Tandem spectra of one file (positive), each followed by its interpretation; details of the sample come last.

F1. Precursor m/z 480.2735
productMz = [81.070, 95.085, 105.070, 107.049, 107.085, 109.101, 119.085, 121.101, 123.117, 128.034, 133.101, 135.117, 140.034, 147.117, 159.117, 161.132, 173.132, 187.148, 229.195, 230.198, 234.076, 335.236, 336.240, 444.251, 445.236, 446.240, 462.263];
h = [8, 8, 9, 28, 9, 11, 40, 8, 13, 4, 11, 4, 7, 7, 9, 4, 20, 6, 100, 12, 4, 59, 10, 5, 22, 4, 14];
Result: The ion is C29H38NO5+. It comes off at 324 s.
Peak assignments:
  m/z 81.070 C6H9+
  m/z 95.085 C7H11+
  m/z 105.070 C8H9+
  m/z 107.049 C7H7O+
  m/z 107.085 C8H11+
  m/z 109.101 C8H13+
  m/z 119.085 C9H11+
  m/z 123.117 C9H15+
  m/z 128.034 C5H6NO3+
  m/z 133.101 C10H13+
  m/z 135.117 C10H15+
  m/z 140.034 C6H6NO3+
  m/z 147.117 C11H15+
  m/z 159.117 C12H15+
  m/z 161.132 C12H17+
  m/z 173.132 C13H17+
  m/z 187.148 C14H19+
  m/z 229.195 C17H25+
  m/z 234.076 C12H12NO4+
  m/z 335.236 C24H31O+
  m/z 444.251 C29H34NO3+
  m/z 445.236 C29H33O4+
  m/z 462.263 C29H36NO4+

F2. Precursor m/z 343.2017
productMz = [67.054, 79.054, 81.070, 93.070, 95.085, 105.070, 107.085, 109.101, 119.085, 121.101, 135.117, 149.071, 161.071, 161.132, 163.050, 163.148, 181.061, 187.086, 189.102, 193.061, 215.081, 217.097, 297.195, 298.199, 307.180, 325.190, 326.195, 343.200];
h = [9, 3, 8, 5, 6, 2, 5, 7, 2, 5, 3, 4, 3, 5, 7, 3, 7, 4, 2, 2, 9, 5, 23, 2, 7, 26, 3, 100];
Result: Likely formula C20H26N2O3 ([M+H]+, ion C20H27N2O3+). It comes off at 344 s.
Peak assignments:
  m/z 67.054 C5H7+
  m/z 79.054 C6H7+
  m/z 81.070 C6H9+
  m/z 93.070 C7H9+
  m/z 95.085 C7H11+
  m/z 105.070 C8H9+
  m/z 107.085 C8H11+
  m/z 109.101 C8H13+
  m/z 119.085 C9H11+
  m/z 135.117 C10H15+
  m/z 149.071 C8H9N2O+
  m/z 161.071 C9H9N2O+
  m/z 161.132 C12H17+
  m/z 163.050 C8H7N2O2+
  m/z 163.148 C12H19+
  m/z 181.061 C8H9N2O3+
  m/z 187.086 C11H11N2O+
  m/z 189.102 C11H13N2O+
  m/z 193.061 C9H9N2O3+
  m/z 215.081 C12H11N2O2+
  m/z 217.097 C12H13N2O2+
  m/z 297.195 C19H25N2O+
  m/z 307.180 C20H23N2O+
  m/z 325.190 C20H25N2O2+
  m/z 343.200 C20H27N2O3+ precursor

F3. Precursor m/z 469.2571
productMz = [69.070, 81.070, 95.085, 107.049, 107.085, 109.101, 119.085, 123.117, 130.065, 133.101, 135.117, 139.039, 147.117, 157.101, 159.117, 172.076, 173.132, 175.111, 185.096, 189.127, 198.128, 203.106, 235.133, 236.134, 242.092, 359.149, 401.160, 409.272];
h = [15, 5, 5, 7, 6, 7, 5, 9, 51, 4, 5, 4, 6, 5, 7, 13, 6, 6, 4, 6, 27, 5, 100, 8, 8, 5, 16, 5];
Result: The ion is C28H37O6+. It comes off at 356 s.
Peak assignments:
  m/z 69.070 C5H9+
  m/z 81.070 C6H9+
  m/z 95.085 C7H11+
  m/z 107.049 C7H7O+
  m/z 107.085 C8H11+
  m/z 109.101 C8H13+
  m/z 119.085 C9H11+
  m/z 123.117 C9H15+
  m/z 133.101 C10H13+
  m/z 135.117 C10H15+
  m/z 139.039 C7H7O3+
  m/z 147.117 C11H15+
  m/z 157.101 C12H13+
  m/z 159.117 C12H15+
  m/z 173.132 C13H17+
  m/z 175.111 C12H15O+
  m/z 185.096 C13H13O+
  m/z 189.127 C13H17O+
  m/z 203.106 C13H15O2+
  m/z 235.133 C14H19O3+
  m/z 359.149 C20H23O6+

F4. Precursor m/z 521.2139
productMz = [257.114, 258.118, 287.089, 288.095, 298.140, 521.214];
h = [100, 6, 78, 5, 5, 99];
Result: Likely formula C28H34O8 ([M+Na]+, ion C28H34NaO8+). It comes off at 324 s.
Peak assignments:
  m/z 257.114 C14H18NaO3+
  m/z 287.089 C14H16NaO5+
  m/z 521.214 C28H34NaO8+ precursor

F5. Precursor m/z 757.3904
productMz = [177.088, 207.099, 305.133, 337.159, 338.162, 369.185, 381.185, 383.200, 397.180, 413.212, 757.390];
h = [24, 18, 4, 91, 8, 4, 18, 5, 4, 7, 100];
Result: No confident match or formula. It comes off at 329 s.

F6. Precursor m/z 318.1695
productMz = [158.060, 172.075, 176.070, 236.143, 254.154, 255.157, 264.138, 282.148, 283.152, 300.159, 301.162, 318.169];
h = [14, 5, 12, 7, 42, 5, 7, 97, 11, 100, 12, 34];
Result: The ion is C18H24NO4+. It comes off at 333 s.
Peak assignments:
  m/z 158.060 C10H8NO+
  m/z 172.075 C11H10NO+
  m/z 176.070 C10H10NO2+
  m/z 236.143 C17H18N+
  m/z 254.154 C17H20NO+
  m/z 264.138 C18H18NO+
  m/z 282.148 C18H20NO2+
  m/z 300.159 C18H22NO3+
  m/z 318.169 C18H24NO4+ precursor

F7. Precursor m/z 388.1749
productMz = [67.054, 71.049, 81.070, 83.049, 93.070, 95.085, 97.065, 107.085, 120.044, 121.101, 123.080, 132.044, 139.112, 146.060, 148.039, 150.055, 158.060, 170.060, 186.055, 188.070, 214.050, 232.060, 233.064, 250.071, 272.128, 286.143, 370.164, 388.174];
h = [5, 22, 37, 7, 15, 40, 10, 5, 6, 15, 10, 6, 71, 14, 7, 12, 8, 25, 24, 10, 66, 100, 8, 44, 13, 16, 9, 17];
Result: The ion is C21H26NO6+. It comes off at 333 s.
Peak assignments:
  m/z 67.054 C5H7+
  m/z 71.049 C4H7O+
  m/z 81.070 C6H9+
  m/z 83.049 C5H7O+
  m/z 93.070 C7H9+
  m/z 95.085 C7H11+
  m/z 97.065 C6H9O+
  m/z 107.085 C8H11+
  m/z 120.044 C7H6NO+
  m/z 123.080 C8H11O+
  m/z 132.044 C8H6NO+
  m/z 139.112 C9H15O+
  m/z 146.060 C9H8NO+
  m/z 148.039 C8H6NO2+
  m/z 150.055 C8H8NO2+
  m/z 158.060 C10H8NO+
  m/z 170.060 C11H8NO+
  m/z 186.055 C11H8NO2+
  m/z 188.070 C11H10NO2+
  m/z 214.050 C12H8NO3+
  m/z 232.060 C12H10NO4+
  m/z 250.071 C12H12NO5+
  m/z 272.128 C16H18NO3+
  m/z 286.143 C17H20NO3+
  m/z 370.164 C21H24NO5+
  m/z 388.174 C21H26NO6+ precursor

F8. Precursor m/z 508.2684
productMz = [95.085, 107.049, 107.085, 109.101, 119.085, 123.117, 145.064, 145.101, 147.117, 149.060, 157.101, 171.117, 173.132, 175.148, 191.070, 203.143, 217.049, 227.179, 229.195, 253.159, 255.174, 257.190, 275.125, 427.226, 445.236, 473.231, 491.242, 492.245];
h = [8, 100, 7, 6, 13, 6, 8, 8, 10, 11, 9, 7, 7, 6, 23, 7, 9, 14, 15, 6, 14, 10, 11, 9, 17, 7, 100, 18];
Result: The ion is C30H38NO6+. It comes off at 325 s.
Peak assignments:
  m/z 95.085 C7H11+
  m/z 107.049 C7H7O+
  m/z 107.085 C8H11+
  m/z 109.101 C8H13+
  m/z 119.085 C9H11+
  m/z 123.117 C9H15+
  m/z 145.064 C10H9O+
  m/z 145.101 C11H13+
  m/z 147.117 C11H15+
  m/z 149.060 C9H9O2+
  m/z 157.101 C12H13+
  m/z 171.117 C13H15+
  m/z 173.132 C13H17+
  m/z 175.148 C13H19+
  m/z 191.070 C11H11O3+
  m/z 203.143 C14H19O+
  m/z 217.049 C12H9O4+
  m/z 227.179 C17H23+
  m/z 229.195 C17H25+
  m/z 253.159 C18H21O+
  m/z 255.174 C18H23O+
  m/z 257.190 C18H25O+
  m/z 427.226 C29H31O3+
  m/z 445.236 C29H33O4+
  m/z 473.231 C30H33O5+
  m/z 491.242 C30H35O6+

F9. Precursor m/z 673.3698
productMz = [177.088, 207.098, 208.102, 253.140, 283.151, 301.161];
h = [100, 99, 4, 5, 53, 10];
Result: Not annotated. It comes off at 346 s.

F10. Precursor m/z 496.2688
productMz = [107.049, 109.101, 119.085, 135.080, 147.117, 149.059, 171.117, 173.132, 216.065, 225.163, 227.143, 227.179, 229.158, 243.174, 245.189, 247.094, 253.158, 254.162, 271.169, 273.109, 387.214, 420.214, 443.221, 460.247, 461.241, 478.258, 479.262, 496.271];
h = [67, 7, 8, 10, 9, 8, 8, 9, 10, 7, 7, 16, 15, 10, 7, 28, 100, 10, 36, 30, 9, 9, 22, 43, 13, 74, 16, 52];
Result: Likely formula C29H37NO6 ([M+H]+, ion C29H38NO6+). It comes off at 321 s.
Peak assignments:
  m/z 107.049 C7H7O+
  m/z 109.101 C8H13+
  m/z 119.085 C9H11+
  m/z 135.080 C9H11O+
  m/z 147.117 C11H15+
  m/z 149.059 C9H9O2+
  m/z 171.117 C13H15+
  m/z 173.132 C13H17+
  m/z 216.065 C12H10NO3+
  m/z 225.163 C17H21+
  m/z 227.143 C16H19O+
  m/z 227.179 C17H23+
  m/z 229.158 C16H21O+
  m/z 243.174 C17H23O+
  m/z 245.189 C17H25O+
  m/z 253.158 C18H21O+
  m/z 271.169 C18H23O2+
  m/z 443.221 C29H31O4+
  m/z 460.247 C29H34NO4+
  m/z 478.258 C29H36NO5+
  m/z 496.271 C29H38NO6+ precursor

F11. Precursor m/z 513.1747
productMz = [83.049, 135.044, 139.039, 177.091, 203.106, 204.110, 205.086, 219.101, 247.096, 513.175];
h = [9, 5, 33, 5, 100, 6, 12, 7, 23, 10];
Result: Ion formula probably C27H29O10+. It comes off at 359 s.
Peak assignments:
  m/z 83.049 C5H7O+
  m/z 135.044 C8H7O2+
  m/z 139.039 C7H7O3+
  m/z 177.091 C11H13O2+
  m/z 203.106 C13H15O2+
  m/z 205.086 C12H13O3+
  m/z 219.101 C13H15O3+
  m/z 247.096 C14H15O4+
  m/z 513.175 C27H29O10+ precursor

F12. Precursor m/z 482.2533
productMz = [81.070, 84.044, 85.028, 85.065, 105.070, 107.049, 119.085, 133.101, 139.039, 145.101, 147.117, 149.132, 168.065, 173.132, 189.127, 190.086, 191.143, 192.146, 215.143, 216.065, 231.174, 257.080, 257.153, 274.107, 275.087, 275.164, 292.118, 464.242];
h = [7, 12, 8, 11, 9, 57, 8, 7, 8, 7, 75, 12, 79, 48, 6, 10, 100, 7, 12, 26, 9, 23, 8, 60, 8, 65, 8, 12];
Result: The ion is C28H36NO6+. Another ion of the same compound would help confirm this. It comes off at 335 s.
Peak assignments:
  m/z 81.070 C6H9+
  m/z 84.044 C4H6NO+
  m/z 85.028 C4H5O2+
  m/z 85.065 C5H9O+
  m/z 105.070 C8H9+
  m/z 107.049 C7H7O+
  m/z 119.085 C9H11+
  m/z 133.101 C10H13+
  m/z 139.039 C7H7O3+
  m/z 145.101 C11H13+
  m/z 147.117 C11H15+
  m/z 149.132 C11H17+
  m/z 168.065 C8H10NO3+
  m/z 173.132 C13H17+
  m/z 189.127 C13H17O+
  m/z 190.086 C11H12NO2+
  m/z 191.143 C13H19O+
  m/z 215.143 C15H19O+
  m/z 216.065 C12H10NO3+
  m/z 231.174 C16H23O+
  m/z 257.080 C15H13O4+
  m/z 257.153 C17H21O2+
  m/z 274.107 C15H16NO4+
  m/z 275.164 C17H23O3+
  m/z 292.118 C15H18NO5+
  m/z 464.242 C28H34NO5+

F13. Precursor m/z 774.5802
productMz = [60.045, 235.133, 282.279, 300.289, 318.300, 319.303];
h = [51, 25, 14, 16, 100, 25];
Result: No annotation. It comes off at 352 s.

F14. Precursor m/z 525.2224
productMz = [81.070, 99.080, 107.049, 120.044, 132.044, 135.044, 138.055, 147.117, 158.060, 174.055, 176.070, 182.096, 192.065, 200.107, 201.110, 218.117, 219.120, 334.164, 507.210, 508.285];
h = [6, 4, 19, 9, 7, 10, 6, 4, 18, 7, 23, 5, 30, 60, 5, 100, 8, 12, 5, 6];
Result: Ion formula probably C28H33N2O8+. It comes off at 338 s.
Peak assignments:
  m/z 81.070 C6H9+
  m/z 99.080 C6H11O+
  m/z 107.049 C7H7O+
  m/z 120.044 C7H6NO+
  m/z 132.044 C8H6NO+
  m/z 135.044 C8H7O2+
  m/z 138.055 C7H8NO2+
  m/z 147.117 C11H15+
  m/z 158.060 C10H8NO+
  m/z 174.055 C10H8NO2+
  m/z 176.070 C10H10NO2+
  m/z 182.096 C13H12N+
  m/z 192.065 C10H10NO3+
  m/z 200.107 C13H14NO+
  m/z 218.117 C13H16NO2+
  m/z 334.164 C18H24NO5+

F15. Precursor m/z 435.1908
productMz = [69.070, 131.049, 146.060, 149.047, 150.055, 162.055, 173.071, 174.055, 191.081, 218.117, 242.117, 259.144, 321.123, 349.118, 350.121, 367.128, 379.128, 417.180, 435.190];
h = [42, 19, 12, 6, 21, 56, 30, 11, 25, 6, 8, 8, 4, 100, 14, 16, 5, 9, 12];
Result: The ion is C25H27N2O5+. It comes off at 327 s.
Peak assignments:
  m/z 69.070 C5H9+
  m/z 131.049 C9H7O+
  m/z 146.060 C9H8NO+
  m/z 150.055 C8H8NO2+
  m/z 162.055 C9H8NO2+
  m/z 173.071 C10H9N2O+
  m/z 174.055 C10H8NO2+
  m/z 191.081 C10H11N2O2+
  m/z 218.117 C13H16NO2+
  m/z 242.117 C15H16NO2+
  m/z 259.144 C15H19N2O2+
  m/z 321.123 C19H17N2O3+
  m/z 349.118 C20H17N2O4+
  m/z 367.128 C20H19N2O5+
  m/z 379.128 C21H19N2O5+
  m/z 417.180 C25H25N2O4+
  m/z 435.190 C25H27N2O5+ precursor

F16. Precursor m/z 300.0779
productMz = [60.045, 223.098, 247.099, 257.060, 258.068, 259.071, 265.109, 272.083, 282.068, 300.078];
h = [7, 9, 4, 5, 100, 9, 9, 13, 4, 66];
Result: Likely formula C17H14ClNO2 ([M+H]+, ion C17H15ClNO2+). It comes off at 341 s.
Candidates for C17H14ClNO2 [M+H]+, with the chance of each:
  1-[1-(3-chlorophenyl)-5-hydroxy-2-methylindol-3-yl]ethanone, CC(=O)c1c(C)n(-c2cccc(Cl)c2)c2ccc(O)cc12 21%
  1-[1-(4-chlorophenyl)-5-hydroxy-2-methylindol-3-yl]ethanone, CC(=O)c1c(C)n(-c2ccc(Cl)cc2)c2ccc(O)cc12 3%
  other 76%
Peak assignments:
  m/z 60.045 C2H6NO+
  m/z 258.068 C15H13ClNO+
  m/z 272.083 C16H15ClNO+
  m/z 282.068 C17H13ClNO+
  m/z 300.078 C17H15ClNO2+ precursor

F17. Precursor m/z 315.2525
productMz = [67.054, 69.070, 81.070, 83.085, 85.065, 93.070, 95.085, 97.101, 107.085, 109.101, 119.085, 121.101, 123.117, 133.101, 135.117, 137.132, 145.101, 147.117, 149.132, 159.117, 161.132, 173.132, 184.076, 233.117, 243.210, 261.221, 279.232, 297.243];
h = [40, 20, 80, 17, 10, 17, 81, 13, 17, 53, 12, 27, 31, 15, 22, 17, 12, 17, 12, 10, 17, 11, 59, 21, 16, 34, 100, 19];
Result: Tentative: FA 18:1;O2 (C18H34O4, [M+H]+). Only the carbons, unsaturation and extra oxygens of the chain are known. It comes off at 331 s.
Peak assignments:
  m/z 67.054 C5H7+
  m/z 69.070 C5H9+
  m/z 81.070 C6H9+
  m/z 83.085 C6H11+
  m/z 85.065 C5H9O+
  m/z 93.070 C7H9+
  m/z 95.085 C7H11+
  m/z 97.101 C7H13+
  m/z 107.085 C8H11+
  m/z 109.101 C8H13+
  m/z 119.085 C9H11+
  m/z 123.117 C9H15+
  m/z 133.101 C10H13+
  m/z 135.117 C10H15+
  m/z 137.132 C10H17+
  m/z 145.101 C11H13+
  m/z 147.117 C11H15+
  m/z 149.132 C11H17+
  m/z 161.132 C12H17+
  m/z 173.132 C13H17+
  m/z 243.210 C18H27+
  m/z 261.221 C18H29O+
  m/z 279.232 C18H31O2+

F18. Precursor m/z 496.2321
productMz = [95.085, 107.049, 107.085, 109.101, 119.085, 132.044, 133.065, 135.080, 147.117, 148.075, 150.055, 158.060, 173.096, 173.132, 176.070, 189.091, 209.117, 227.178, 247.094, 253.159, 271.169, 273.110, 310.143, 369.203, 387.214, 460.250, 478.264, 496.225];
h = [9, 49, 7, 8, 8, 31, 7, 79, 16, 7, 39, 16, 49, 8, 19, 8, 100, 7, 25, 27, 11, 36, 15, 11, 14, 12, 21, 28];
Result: Likely formula C28H33NO7 ([M+H]+, ion C28H34NO7+). It comes off at 326 s.
Candidates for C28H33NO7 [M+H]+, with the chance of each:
  CC(C)(c1ccc(OCC(O)CO)cc1)c1ccc(OCC(O)CNc2ccccc2C(=O)O)cc1 (in silico) 22%
  other 78%
Peak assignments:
  m/z 95.085 C7H11+
  m/z 107.049 C7H7O+
  m/z 107.085 C8H11+
  m/z 109.101 C8H13+
  m/z 119.085 C9H11+
  m/z 132.044 C8H6NO+
  m/z 133.065 C9H9O+
  m/z 135.080 C9H11O+
  m/z 147.117 C11H15+
  m/z 148.075 C9H10NO+
  m/z 150.055 C8H8NO2+
  m/z 158.060 C10H8NO+
  m/z 173.096 C12H13O+
  m/z 173.132 C13H17+
  m/z 176.070 C10H10NO2+
  m/z 189.091 C12H13O2+
  m/z 209.117 C12H17O3+
  m/z 227.178 C17H23+
  m/z 253.159 C18H21O+
  m/z 271.169 C18H23O2+
  m/z 310.143 C19H20NO3+

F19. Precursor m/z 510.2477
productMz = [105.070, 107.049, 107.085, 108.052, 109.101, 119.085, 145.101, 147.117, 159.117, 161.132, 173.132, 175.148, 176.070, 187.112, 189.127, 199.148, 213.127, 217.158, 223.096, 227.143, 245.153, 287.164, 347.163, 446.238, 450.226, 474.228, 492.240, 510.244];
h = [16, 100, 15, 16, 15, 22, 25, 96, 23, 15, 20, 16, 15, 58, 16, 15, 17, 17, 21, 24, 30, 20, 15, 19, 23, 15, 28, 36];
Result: The ion is C29H36NO7+. It comes off at 333 s.
Peak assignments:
  m/z 105.070 C8H9+
  m/z 107.049 C7H7O+
  m/z 107.085 C8H11+
  m/z 109.101 C8H13+
  m/z 119.085 C9H11+
  m/z 145.101 C11H13+
  m/z 147.117 C11H15+
  m/z 159.117 C12H15+
  m/z 161.132 C12H17+
  m/z 173.132 C13H17+
  m/z 175.148 C13H19+
  m/z 176.070 C10H10NO2+
  m/z 187.112 C13H15O+
  m/z 189.127 C13H17O+
  m/z 199.148 C15H19+
  m/z 213.127 C15H17O+
  m/z 217.158 C15H21O+
  m/z 223.096 C12H15O4+
  m/z 227.143 C16H19O+
  m/z 245.153 C16H21O2+
  m/z 287.164 C18H23O3+
  m/z 347.163 C23H23O3+
  m/z 450.226 C27H32NO5+
  m/z 474.228 C29H32NO5+
  m/z 510.244 C29H36NO7+ precursor

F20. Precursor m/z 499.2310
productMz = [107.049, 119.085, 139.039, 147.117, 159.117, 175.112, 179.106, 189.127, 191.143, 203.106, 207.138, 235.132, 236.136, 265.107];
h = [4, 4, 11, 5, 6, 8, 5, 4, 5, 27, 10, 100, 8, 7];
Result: The ion is C28H35O8+. It comes off at 336 s.
Peak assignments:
  m/z 107.049 C7H7O+
  m/z 119.085 C9H11+
  m/z 139.039 C7H7O3+
  m/z 147.117 C11H15+
  m/z 159.117 C12H15+
  m/z 175.112 C12H15O+
  m/z 179.106 C11H15O2+
  m/z 189.127 C13H17O+
  m/z 191.143 C13H19O+
  m/z 203.106 C13H15O2+
  m/z 207.138 C13H19O2+
  m/z 235.132 C14H19O3+
  m/z 265.107 C14H17O5+

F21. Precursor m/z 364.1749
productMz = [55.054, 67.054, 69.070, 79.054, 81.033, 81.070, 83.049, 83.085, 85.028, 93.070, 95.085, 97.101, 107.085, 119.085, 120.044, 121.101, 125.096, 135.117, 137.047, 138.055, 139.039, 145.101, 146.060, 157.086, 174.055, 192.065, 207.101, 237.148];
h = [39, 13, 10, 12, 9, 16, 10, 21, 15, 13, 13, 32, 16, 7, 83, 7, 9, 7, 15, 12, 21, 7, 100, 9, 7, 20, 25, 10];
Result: The ion is C19H26NO6+. It comes off at 338 s.
Peak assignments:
  m/z 55.054 C4H7+
  m/z 67.054 C5H7+
  m/z 69.070 C5H9+
  m/z 79.054 C6H7+
  m/z 81.033 C5H5O+
  m/z 81.070 C6H9+
  m/z 83.049 C5H7O+
  m/z 83.085 C6H11+
  m/z 85.028 C4H5O2+
  m/z 93.070 C7H9+
  m/z 95.085 C7H11+
  m/z 97.101 C7H13+
  m/z 107.085 C8H11+
  m/z 119.085 C9H11+
  m/z 120.044 C7H6NO+
  m/z 125.096 C8H13O+
  m/z 135.117 C10H15+
  m/z 137.047 C7H7NO2+•
  m/z 138.055 C7H8NO2+
  m/z 139.039 C7H7O3+
  m/z 145.101 C11H13+
  m/z 146.060 C9H8NO+
  m/z 157.086 C8H13O3+
  m/z 174.055 C10H8NO2+
  m/z 192.065 C10H10NO3+
  m/z 207.101 C12H15O3+
  m/z 237.148 C14H21O3+

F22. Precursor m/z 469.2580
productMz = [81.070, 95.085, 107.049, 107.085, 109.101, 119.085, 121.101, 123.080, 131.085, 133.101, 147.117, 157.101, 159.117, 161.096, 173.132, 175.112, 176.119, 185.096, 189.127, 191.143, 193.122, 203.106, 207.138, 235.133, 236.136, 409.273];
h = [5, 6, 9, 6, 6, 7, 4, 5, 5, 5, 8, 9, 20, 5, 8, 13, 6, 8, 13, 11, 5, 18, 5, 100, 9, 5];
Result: The ion is C28H37O6+. It comes off at 335 s.
Peak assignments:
  m/z 81.070 C6H9+
  m/z 95.085 C7H11+
  m/z 107.049 C7H7O+
  m/z 107.085 C8H11+
  m/z 109.101 C8H13+
  m/z 119.085 C9H11+
  m/z 123.080 C8H11O+
  m/z 131.085 C10H11+
  m/z 133.101 C10H13+
  m/z 147.117 C11H15+
  m/z 157.101 C12H13+
  m/z 159.117 C12H15+
  m/z 161.096 C11H13O+
  m/z 173.132 C13H17+
  m/z 175.112 C12H15O+
  m/z 185.096 C13H13O+
  m/z 189.127 C13H17O+
  m/z 191.143 C13H19O+
  m/z 193.122 C12H17O2+
  m/z 203.106 C13H15O2+
  m/z 207.138 C13H19O2+
  m/z 235.133 C14H19O3+

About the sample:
Source: Alternaria
MS platform: Q Exactive
Extract: ethyl acetate
Time: 3 weeks
Material: fungal culture extract
Method: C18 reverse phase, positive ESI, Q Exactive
Title: Chemical and Genetic Fungal Diversity
Tags: LCMS, ALTERNARIA
MassIVE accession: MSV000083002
